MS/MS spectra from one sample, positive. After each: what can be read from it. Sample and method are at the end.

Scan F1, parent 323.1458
123.0415/6.5 C5H8NaO2+; 167.0673/1.9 C7H12NaO3+; 177.0878/2.0 C9H14NaO2+; 193.0832/2.9 C9H14NaO3+; 209.0779/22.6 C9H14NaO4+; 223.0942/3.2
249.1080/1.8 C12H18NaO4+ loss of C3H6O2; 263.1255/6.1; 265.1402/1.9 C13H22NaO4+ loss of C2H2O2; 277.1413/2.7; 291.1193/2.2 C14H20NaO5+ loss of CH4O; 305.1351/5.7 C15H22NaO5+ loss of H2O
305.1710/4.9; 323.1442/100.0 precursor
Result: C15H24NaO6+; most likely C15H24O6 as [M+Na]+. No structure assigned. (p = 0.93). It comes off at 5.4 min.

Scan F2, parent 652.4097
87.0436/14.3 C4H7O2+; 89.0592/100.0 C4H9O2+; 107.0698/7.8; 131.0700/6.1 C6H11O3+; 133.0855/95.8 C6H13O3+; 134.0888/4.6
177.1117/20.3 C8H17O4+
Result: [M+NH4]+ of C28H58O15. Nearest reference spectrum HO-PEG14-OH, OCCOCCOCCOCCOCCOCCOCCOCCOCCOCCOCCOCCOCCOCCO; the fit is partial, so an isomer is as likely. It comes off at 4.3 min.

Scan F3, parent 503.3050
87.0437/9.5 C4H7O2+; 89.0593/100.0 C4H9O2+; 107.0699/7.7 C4H11O3+; 133.0855/80.0 C6H13O3+; 177.1117/12.4 C8H17O4+
Result: [M+H]+ of undecaethylene glycol (C22H46O12); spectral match. OCCOCCOCCOCCOCCOCCOCCOCCOCCOCCOCCO No standard was run, so an isomer is possible. Class: Organic oxygen compounds / Organooxygen compounds. It comes off at 3.8 min.

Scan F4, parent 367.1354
195.0625/6.9 C8H12NaO4+; 211.0565/3.7 C8H12NaO5+; 225.0720/3.0 C9H14NaO5+; 235.0931/3.6 C11H16NaO4+; 249.1094/4.2 C12H18NaO4+; 253.0668/3.4 C10H14NaO6+
263.1231/3.5; 267.0837/7.4 C11H16NaO6+; 281.0977/2.9 C12H18NaO6+ loss of C4H6O2; 307.1133/5.1 C14H20NaO6+ loss of C2H4O2; 323.1433/3.0; 349.1230/4.8
349.1604/5.3; 367.1333/100.0 precursor
Result: Composition C16H24NaO8+; not identified further. (p = 0.97). It comes off at 4.6 min.

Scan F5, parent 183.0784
98.9836/87.7 H4O4P+ loss of C6H12; 116.9942/7.4; 123.0800/4.4; 127.0150/100.0 C2H8O4P+ loss of C4H8; 155.0463/57.6 C4H12O4P+ loss of C2H4; 183.0784/18.3 precursor
Result: Best structure, with high confidence: Triethyl phosphate, CCOP(=O)(OCC)OCC (C6H15O4P, [M+H]+). Likely class: Organic phosphoric acids and derivatives. (p = 0.97). It comes off at 4.7 min.
Chance of each structure for C6H15O4P [M+H]+: Triethyl phosphate, CCOP(=O)(OCC)OCC (97%); other (3%)

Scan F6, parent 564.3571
87.0435/9.7 C4H7O2+; 89.0591/93.8 C4H9O2+; 107.0697/8.0; 131.0698/5.3 C6H11O3+; 133.0853/100.0 C6H13O3+; 177.1113/23.4 C8H17O4+
Result: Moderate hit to dodecaethylene glycol, OCCOCCOCCOCCOCCOCCOCCOCCOCCOCCOCCOCCO; C24H50O13 as [M+NH4]+. The formula is firmer than the structure. Belongs to Organic oxygen compounds > Organooxygen compounds. It comes off at 3.9 min.

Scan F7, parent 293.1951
101.0592/100.0 C5H9O2+; 123.0413/4.6; 149.0233/5.1; 179.0676/10.1; 229.1579/9.5; 233.1148/4.2
247.1681/9.4; 275.1286/4.1; 275.1632/8.9
Result: Composition C14H29O6+; not identified further. (p = 0.98). It comes off at 5.6 min.

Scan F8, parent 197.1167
107.0850/5.5 C8H11+ loss of C3H6O3; 133.1007/5.6 C10H13+ loss of CH2O2 + H2O; 135.1163/23.1 C10H15+ loss of CH2O3; 151.1113/2.8 C10H15O+ loss of CH2O2; 161.0955/9.6 C11H13O+ loss of 2 H2O; 179.1060/56.9 C11H15O2+ loss of H2O
197.1166/100.0 precursor
Result: C11H16O3, seen as [M+H]+. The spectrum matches Loliolide, CC1(C)CC(O)CC2(C)OC(=O)C=C12 (MSI level 2). (Organoheterocyclic compounds / Benzofurans). It comes off at 4.3 min.

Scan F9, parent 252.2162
76.0106/12.0; 89.0589/68.7 C4H9O2+; 96.0762/12.4; 104.8604/12.1; 133.0858/45.6 C6H13O3+; 136.8828/11.5
145.1220/26.7; 145.9309/12.5; 151.0957/81.9 C6H15O4+; 157.1981/14.0; 207.1579/100.0 C10H23O4+ loss of C2H7N; 234.0109/12.1
234.1169/25.6; 234.1504/40.8
Result: C12H30NO4+; most likely C12H26O4 as [M+NH4]+. No structure assigned. Likely class: Organooxygen compounds. (p = 0.91). It comes off at 4.8 min.

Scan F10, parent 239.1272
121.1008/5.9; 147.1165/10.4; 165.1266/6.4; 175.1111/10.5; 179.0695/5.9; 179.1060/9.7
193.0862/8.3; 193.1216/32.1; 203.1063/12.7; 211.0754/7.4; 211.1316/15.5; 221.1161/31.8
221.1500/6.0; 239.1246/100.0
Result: Unassigned. It comes off at 4.7 min.

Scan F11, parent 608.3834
87.0434/13.3 C4H7O2+; 89.0591/93.9 C4H9O2+; 107.0691/6.9 C4H11O3+; 131.0689/6.8 C6H11O3+; 133.0853/100.0 C6H13O3+; 177.1113/24.5 C8H17O4+
Result: Best structure, with high confidence: HO-PEG13-OH, OCCOCCOCCOCCOCCOCCOCCOCCOCCOCCOCCOCCOCCO (C26H54O14, [M+NH4]+). Likely class: Organooxygen compounds. (p = 0.96). It comes off at 4.1 min.
Chance of each structure for C26H54O14 [M+NH4]+: HO-PEG13-OH, OCCOCCOCCOCCOCCOCCOCCOCCOCCOCCOCCOCCOCCO (96%); other (4%)

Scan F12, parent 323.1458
209.0777/12.1 C9H14NaO4+; 263.1243/88.1 C13H20NaO4+ loss of C2H4O2; 277.1408/4.9 C14H22NaO4+ loss of CH2O2; 305.1727/5.0; 323.1454/100.0 precursor
Result: C15H24NaO6+; most likely C15H24O6 as [M+Na]+. No structure assigned. (p = 0.96). It comes off at 5.5 min.

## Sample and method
Source given for the study: environmental samples
MS platform: LTQ Orbitrap Elite
Study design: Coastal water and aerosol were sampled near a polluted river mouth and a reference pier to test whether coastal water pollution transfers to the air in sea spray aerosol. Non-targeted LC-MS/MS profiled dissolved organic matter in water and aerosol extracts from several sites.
Latitude and longitude as deposited: 32.87 N, 117.25 W
Setting: coastal air
Material: aerosol
Method: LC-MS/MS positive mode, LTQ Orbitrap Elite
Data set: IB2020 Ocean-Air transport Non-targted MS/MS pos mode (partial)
